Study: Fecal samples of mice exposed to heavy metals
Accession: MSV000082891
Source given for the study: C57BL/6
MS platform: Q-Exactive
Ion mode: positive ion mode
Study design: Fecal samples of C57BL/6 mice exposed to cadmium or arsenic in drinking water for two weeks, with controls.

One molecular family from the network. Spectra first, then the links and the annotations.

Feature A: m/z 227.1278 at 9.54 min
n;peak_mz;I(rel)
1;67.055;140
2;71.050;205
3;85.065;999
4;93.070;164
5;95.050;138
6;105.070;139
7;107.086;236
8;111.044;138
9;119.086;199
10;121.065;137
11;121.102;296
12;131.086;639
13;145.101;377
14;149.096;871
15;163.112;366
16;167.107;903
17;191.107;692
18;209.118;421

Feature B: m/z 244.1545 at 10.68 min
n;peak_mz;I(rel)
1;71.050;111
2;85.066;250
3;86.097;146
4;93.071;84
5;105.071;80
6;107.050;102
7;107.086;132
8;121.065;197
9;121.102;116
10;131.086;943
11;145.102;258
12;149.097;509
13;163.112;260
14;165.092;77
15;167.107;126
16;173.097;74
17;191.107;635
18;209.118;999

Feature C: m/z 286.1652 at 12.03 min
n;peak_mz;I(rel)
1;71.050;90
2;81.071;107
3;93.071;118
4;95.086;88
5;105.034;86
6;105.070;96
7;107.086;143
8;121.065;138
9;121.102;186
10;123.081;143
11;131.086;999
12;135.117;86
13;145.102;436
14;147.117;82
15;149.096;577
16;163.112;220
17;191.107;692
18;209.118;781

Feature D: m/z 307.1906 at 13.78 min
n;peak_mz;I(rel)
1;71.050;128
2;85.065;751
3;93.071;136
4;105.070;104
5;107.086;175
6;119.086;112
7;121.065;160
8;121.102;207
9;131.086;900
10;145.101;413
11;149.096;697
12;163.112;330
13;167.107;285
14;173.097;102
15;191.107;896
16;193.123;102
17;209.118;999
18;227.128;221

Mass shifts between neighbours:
A to D: +80.063, +C6H8
A to B: +17.027, +H3N
A to C: +59.037, +C2H5NO

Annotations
A: Peaks explained: 167.107 C10H15O2+, 85.065 C5H9O+. Level 3: C12H18O4 | [M+H]+ | 12-hydroxyjasmonic acid or isomer | O=C(O)CC1CCC(=O)C1CC=CCCO. Class: Lipids and lipid-like molecules / Fatty Acyls.
D: Ion formula C18H27O4+; adduct and structure open.
B: Peaks explained: 209.118 C12H17O3+, 131.086 C10H11+. Ion formula C12H22NO4+; adduct and structure open. Likely class: Fatty Acyls. Confidence 1.00.
C: C14H24NO5+; most likely C14H20O5 as [M+NH4]+. No structure assigned.
